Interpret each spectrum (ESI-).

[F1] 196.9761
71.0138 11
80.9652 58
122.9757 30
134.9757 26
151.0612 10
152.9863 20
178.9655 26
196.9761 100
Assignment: Composition C4H5O7S-; not identified further. Confidence 1.00.
Annotated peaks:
71.0138: C3H3O2-
80.9652: HO3S-
122.9757: C2H3O4S- (loss of C2H2O3)
134.9757: C3H3O4S- (loss of CH2O3)
152.9863: C3H5O5S- (loss of CO2)
178.9655: C4H3O6S- (loss of H2O)
196.9761: precursor

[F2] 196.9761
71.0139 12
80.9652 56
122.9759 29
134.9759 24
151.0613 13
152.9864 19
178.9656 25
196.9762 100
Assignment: Composition C4H5O7S-; not identified further. Confidence 1.00.
Annotated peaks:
71.0139: C3H3O2-
80.9652: HO3S-
122.9759: C2H3O4S- (loss of C2H2O3)
134.9759: C3H3O4S- (loss of CH2O3)
152.9864: C3H5O5S- (loss of CO2)
178.9656: C4H3O6S- (loss of H2O)
196.9762: precursor

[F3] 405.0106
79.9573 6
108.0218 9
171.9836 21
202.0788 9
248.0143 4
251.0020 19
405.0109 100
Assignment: Likely formula C18H14O7S2 ([M-H]-, ion C18H13O7S2-). Class: Benzene and substituted derivatives. Confidence 0.98.
Chance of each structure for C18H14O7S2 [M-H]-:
18% 2,4-bis[(4-hydroxyphenyl)sulfonyl]phenol, O=S(=O)(c1ccc(O)cc1)c1ccc(O)c(S(=O)(=O)c2ccc(O)cc2)c1
14% O=S(=O)(O)c1ccc(Oc2ccc(S(=O)(=O)c3ccc(O)cc3)cc2)cc1 (in silico)
7% O=S(=O)(Oc1ccc(S(=O)(=O)c2ccc(O)cc2)cc1)c1ccc(O)cc1
61% something else
Annotated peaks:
108.0218: C6H4O2-•
171.9836: C6H4O4S-•
248.0143: C12H8O4S-•
251.0020: C11H7O5S-
405.0109: precursor

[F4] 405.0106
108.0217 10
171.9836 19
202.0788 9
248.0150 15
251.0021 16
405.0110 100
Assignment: Likely formula C18H14O7S2 ([M-H]-, ion C18H13O7S2-). Class: Benzene and substituted derivatives. Confidence 0.98.
Chance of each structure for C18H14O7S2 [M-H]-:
18% 2,4-bis[(4-hydroxyphenyl)sulfonyl]phenol, O=S(=O)(c1ccc(O)cc1)c1ccc(O)c(S(=O)(=O)c2ccc(O)cc2)c1
14% O=S(=O)(O)c1ccc(Oc2ccc(S(=O)(=O)c3ccc(O)cc3)cc2)cc1 (in silico)
7% O=S(=O)(Oc1ccc(S(=O)(=O)c2ccc(O)cc2)cc1)c1ccc(O)cc1
61% something else
Annotated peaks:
108.0217: C6H4O2-•
171.9836: C6H4O4S-•
248.0150: C12H8O4S-•
251.0021: C11H7O5S-
405.0110: precursor

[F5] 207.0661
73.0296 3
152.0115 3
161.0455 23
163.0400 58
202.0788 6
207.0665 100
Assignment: Likely formula C11H12O4 ([M-H]-, ion C11H11O4-). Confidence 0.95.
Annotated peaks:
73.0296: C3H5O2-
163.0400: C9H7O3- (loss of C2H4O)
207.0665: precursor

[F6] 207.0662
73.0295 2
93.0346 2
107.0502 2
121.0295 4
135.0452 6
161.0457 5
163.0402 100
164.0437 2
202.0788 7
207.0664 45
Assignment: Composition C11H11O4-; not identified further. Confidence 0.99.
Annotated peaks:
135.0452: C8H7O2- (loss of C3H4O2)
163.0402: C9H7O3- (loss of C2H4O)
207.0664: precursor

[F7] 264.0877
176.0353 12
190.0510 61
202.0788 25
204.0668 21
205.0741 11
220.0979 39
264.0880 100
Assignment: Composition C13H14NO5-; not identified further. Confidence 1.00.
Annotated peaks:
176.0353: C9H6NO3- (loss of C4H8O2)
190.0510: C10H8NO3- (loss of C3H6O2)
204.0668: C11H10NO3- (loss of C2H4O2)
205.0741: C11H11NO3-•
220.0979: C12H14NO3- (loss of CO2)
264.0880: precursor

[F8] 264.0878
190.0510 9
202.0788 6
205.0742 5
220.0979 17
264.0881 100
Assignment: Composition C13H14NO5-; not identified further. Confidence 1.00.
Annotated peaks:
190.0510: C10H8NO3- (loss of C3H6O2)
205.0742: C11H11NO3-•
220.0979: C12H14NO3- (loss of CO2)
264.0881: precursor

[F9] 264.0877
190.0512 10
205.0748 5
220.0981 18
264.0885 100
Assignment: Composition C13H14NO5-; not identified further. Confidence 0.99.
Annotated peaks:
190.0512: C10H8NO3- (loss of C3H6O2)
205.0748: C11H11NO3-•
220.0981: C12H14NO3- (loss of CO2)
264.0885: precursor

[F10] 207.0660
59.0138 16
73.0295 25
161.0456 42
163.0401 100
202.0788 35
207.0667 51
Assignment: Likely formula C11H12O4 ([M-H]-, ion C11H11O4-). Confidence 0.95.
Annotated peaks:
59.0138: C2H3O2-
73.0295: C3H5O2-
163.0401: C9H7O3- (loss of C2H4O)
207.0667: precursor

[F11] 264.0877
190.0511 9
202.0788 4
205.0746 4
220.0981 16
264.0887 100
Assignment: Composition C13H14NO5-; not identified further. Confidence 1.00.
Annotated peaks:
190.0511: C10H8NO3- (loss of C3H6O2)
205.0746: C11H11NO3-•
220.0981: C12H14NO3- (loss of CO2)
264.0887: precursor

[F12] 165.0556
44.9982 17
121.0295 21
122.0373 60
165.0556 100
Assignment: Composition C9H9O3-; not identified further. Confidence 1.00.
Annotated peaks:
44.9982: CHO2-
121.0295: C7H5O2- (loss of C2H4O)
122.0373: C7H6O2-•
165.0556: precursor

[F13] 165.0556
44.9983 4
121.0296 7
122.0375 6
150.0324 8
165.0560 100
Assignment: Composition C9H9O3-; not identified further. Confidence 1.00.
Annotated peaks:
44.9983: CHO2-
121.0296: C7H5O2- (loss of C2H4O)
122.0375: C7H6O2-•
150.0324: C8H6O3-•
165.0560: precursor

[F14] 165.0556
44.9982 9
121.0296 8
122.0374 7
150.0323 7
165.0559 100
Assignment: Composition C9H9O3-; not identified further. Confidence 1.00.
Annotated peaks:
44.9982: CHO2-
121.0296: C7H5O2- (loss of C2H4O)
122.0374: C7H6O2-•
150.0323: C8H6O3-•
165.0559: precursor

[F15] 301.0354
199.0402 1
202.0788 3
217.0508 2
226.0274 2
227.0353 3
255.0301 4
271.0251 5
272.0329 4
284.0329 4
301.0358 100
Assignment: Composition C15H9O7-; not identified further. Class: Anthracenes. Confidence 1.00.
Annotated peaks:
199.0402: C12H7O3-
217.0508: C12H9O4- (loss of C3O3)
227.0353: C13H7O4- (loss of C2H2O3)
272.0329: C14H8O6-•
284.0329: C15H8O6-•
301.0358: precursor

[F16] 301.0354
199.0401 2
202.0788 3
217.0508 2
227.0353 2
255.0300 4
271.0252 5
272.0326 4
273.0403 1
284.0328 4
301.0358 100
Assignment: Composition C15H9O7-; not identified further. Class: Anthracenes. Confidence 1.00.
Annotated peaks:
199.0401: C12H7O3-
217.0508: C12H9O4- (loss of C3O3)
227.0353: C13H7O4- (loss of C2H2O3)
272.0326: C14H8O6-•
273.0403: C14H9O6- (loss of CO)
284.0328: C15H8O6-•
301.0358: precursor

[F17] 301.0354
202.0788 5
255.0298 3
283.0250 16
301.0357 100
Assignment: Composition C15H9O7-; not identified further. Confidence 0.99.

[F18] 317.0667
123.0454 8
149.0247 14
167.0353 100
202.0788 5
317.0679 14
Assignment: Cc1cc(O)cc(O)c1C(=O)Oc1cc(O)cc(C)c1C(=O)O or a close isomer (C16H14O7, [M-H]-). Class: Depsides and depsidones. Confidence 0.95.
Chance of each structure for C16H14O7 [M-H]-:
30% Lecanoric Acid, Cc1cc(OC(=O)c2c(C)cc(O)cc2O)cc(O)c1C(=O)O
8% Cc1cc(O)cc(O)c1C(=O)Oc1cc(O)cc(C)c1C(=O)O
62% something else
Annotated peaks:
123.0454: C7H7O2-
149.0247: C8H5O3-
167.0353: C8H7O4-
317.0679: precursor

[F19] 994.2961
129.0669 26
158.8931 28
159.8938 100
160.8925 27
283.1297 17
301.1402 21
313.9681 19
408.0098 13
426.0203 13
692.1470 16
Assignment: Unknown.

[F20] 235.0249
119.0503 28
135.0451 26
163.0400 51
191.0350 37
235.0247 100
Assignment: Likely formula C11H8O6 ([M-H]-, ion C11H7O6-). Confidence 0.95.
Chance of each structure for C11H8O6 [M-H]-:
28% 7,8-dihydroxy-2-methyl-4-oxochromene-3-carboxylic acid, Cc1oc2c(O)c(O)ccc2c(=O)c1C(=O)O
13% Penicipyran C, Cc1c(O)cc2cc(C(=O)O)oc(=O)c2c1O
7% 2-(6,7-dihydroxy-2-oxochromen-3-yl)acetic acid, O=C(O)Cc1cc2cc(O)c(O)cc2oc1=O
52% something else
Annotated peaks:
119.0503: C8H7O-
135.0451: C8H7O2- (loss of C3O4)
163.0400: C9H7O3- (loss of C2O3)
191.0350: C10H7O4- (loss of CO2)
235.0247: precursor

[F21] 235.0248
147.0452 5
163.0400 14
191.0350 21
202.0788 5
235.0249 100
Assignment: Likely formula C11H8O6 ([M-H]-, ion C11H7O6-). Confidence 0.99.
Annotated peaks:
147.0452: C9H7O2- (loss of C2O4)
163.0400: C9H7O3- (loss of C2O3)
191.0350: C10H7O4- (loss of CO2)
235.0249: precursor

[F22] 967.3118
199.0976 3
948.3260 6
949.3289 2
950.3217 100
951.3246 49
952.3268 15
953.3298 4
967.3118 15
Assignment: No annotation.

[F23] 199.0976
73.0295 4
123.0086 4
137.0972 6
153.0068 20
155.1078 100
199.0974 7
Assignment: Likely formula C10H16O4 ([M-H]-, ion C10H15O4-). Confidence 0.97.
Chance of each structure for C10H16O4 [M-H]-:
5% 2,7-dimethyloct-4-enedioic acid, CC(CC=CCC(C)C(=O)O)C(=O)O
5% 2,6R-Dimethyl-2E-octen-1,8-dioic acid, CC(=CCCC(C)CC(=O)O)C(=O)O
90% something else
Annotated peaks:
73.0295: C3H5O2-
137.0972: C9H13O- (loss of CH2O3)
155.1078: C9H15O2- (loss of CO2)
199.0974: precursor

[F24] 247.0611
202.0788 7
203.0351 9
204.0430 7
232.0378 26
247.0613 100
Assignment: Likely formula C13H12O5 ([M-H]-, ion C13H11O5-). Confidence 0.99.
Annotated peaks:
203.0351: C11H7O4- (loss of C2H4O)
204.0430: C11H8O4-•
232.0378: C12H8O5-•
247.0613: precursor

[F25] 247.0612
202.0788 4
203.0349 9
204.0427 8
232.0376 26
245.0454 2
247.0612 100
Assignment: Likely formula C13H12O5 ([M-H]-, ion C13H11O5-). Confidence 0.99.
Annotated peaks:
203.0349: C11H7O4- (loss of C2H4O)
204.0427: C11H8O4-•
232.0376: C12H8O5-•
247.0612: precursor

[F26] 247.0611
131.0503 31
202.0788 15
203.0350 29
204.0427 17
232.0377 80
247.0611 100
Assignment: Likely formula C13H12O5 ([M-H]-, ion C13H11O5-). Confidence 0.99.
Annotated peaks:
131.0503: C9H7O-
203.0350: C11H7O4- (loss of C2H4O)
204.0427: C11H8O4-•
232.0377: C12H8O5-•
247.0611: precursor

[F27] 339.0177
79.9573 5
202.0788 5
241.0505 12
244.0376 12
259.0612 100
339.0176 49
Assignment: Likely formula C14H12O8S ([M-H]-, ion C14H11O8S-). Confidence 0.97.
Annotated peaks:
241.0505: C14H9O4- (loss of H2O4S)
244.0376: C13H8O5-•
259.0612: C14H11O5- (loss of SO3)
339.0176: precursor

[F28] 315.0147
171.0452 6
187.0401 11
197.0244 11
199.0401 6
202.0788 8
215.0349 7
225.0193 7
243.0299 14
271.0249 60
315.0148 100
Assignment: Likely formula C15H8O8 ([M-H]-, ion C15H7O8-). Class: Anthracenes. Confidence 1.00.
Annotated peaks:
199.0401: C12H7O3-
215.0349: C12H7O4- (loss of C3O4)
243.0299: C13H7O5- (loss of C2O3)
315.0148: precursor

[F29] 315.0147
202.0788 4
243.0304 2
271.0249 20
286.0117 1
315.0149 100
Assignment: Likely formula C15H8O8 ([M-H]-, ion C15H7O8-). Class: Anthracenes. Confidence 0.99.
Annotated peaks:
243.0304: C13H7O5- (loss of C2O3)
315.0149: precursor

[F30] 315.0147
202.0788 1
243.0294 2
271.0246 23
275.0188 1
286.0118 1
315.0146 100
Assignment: Likely formula C15H8O8 ([M-H]-, ion C15H7O8-). Class: Anthracenes. Confidence 0.99.
Annotated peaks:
243.0294: C13H7O5- (loss of C2O3)
315.0146: precursor

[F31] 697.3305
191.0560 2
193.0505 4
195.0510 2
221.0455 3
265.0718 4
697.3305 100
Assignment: Unknown.

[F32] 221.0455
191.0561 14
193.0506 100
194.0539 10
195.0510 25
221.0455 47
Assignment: Composition C11H9O5-; not identified further. Confidence 0.99.
Annotated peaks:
193.0506: C10H9O4- (loss of CO)
221.0455: precursor

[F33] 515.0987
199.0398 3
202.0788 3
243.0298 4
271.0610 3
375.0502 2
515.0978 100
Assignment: Composition C28H19O10-; not identified further. Confidence 0.91.
Annotated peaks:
199.0398: C12H7O3-
243.0298: C13H7O5-
271.0610: C15H11O5-
375.0502: C21H11O7-
515.0978: precursor

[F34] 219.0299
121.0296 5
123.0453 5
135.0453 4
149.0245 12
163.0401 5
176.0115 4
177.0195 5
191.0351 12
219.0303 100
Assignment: Likely formula C11H8O5 ([M-H]-, ion C11H7O5-). Confidence 1.00.
Annotated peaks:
121.0296: C7H5O2- (loss of C4H2O3)
135.0453: C8H7O2- (loss of C3O3)
149.0245: C8H5O3- (loss of C3H2O2)
163.0401: C9H7O3- (loss of C2O2)
177.0195: C9H5O4- (loss of C2H2O)
191.0351: C10H7O4- (loss of CO)
219.0303: precursor

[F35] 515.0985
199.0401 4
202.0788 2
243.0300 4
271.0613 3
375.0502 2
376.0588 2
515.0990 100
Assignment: Composition C28H19O10-; not identified further. Confidence 0.91.
Annotated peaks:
199.0401: C12H7O3-
243.0300: C13H7O5-
271.0613: C15H11O5-
375.0502: C21H11O7-
376.0588: C21H12O7-•
515.0990: precursor

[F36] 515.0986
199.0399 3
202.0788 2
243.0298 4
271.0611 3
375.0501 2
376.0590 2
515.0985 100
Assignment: Composition C28H19O10-; not identified further. Confidence 0.91.
Annotated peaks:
199.0399: C12H7O3-
243.0298: C13H7O5-
271.0611: C15H11O5-
375.0501: C21H11O7-
376.0590: C21H12O7-•
515.0985: precursor

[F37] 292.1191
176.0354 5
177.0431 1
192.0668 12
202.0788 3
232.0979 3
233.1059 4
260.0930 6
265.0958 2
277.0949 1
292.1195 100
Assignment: Composition C15H18NO5-; not identified further. Confidence 1.00.
Annotated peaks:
176.0354: C9H6NO3-
192.0668: C10H10NO3-
232.0979: C13H14NO3- (loss of C2H4O2)
233.1059: C13H15NO3-•
260.0930: C14H14NO4- (loss of CH4O)
265.0958: C13H15NO5-•
292.1195: precursor

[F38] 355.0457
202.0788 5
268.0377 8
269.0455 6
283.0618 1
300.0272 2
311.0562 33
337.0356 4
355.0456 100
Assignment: Likely formula C18H12O8 ([M-H]-, ion C18H11O8-). Confidence 0.99.
Annotated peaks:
268.0377: C15H8O5-•
269.0455: C15H9O5- (loss of C3H2O3)
311.0562: C17H11O6- (loss of CO2)
355.0456: precursor
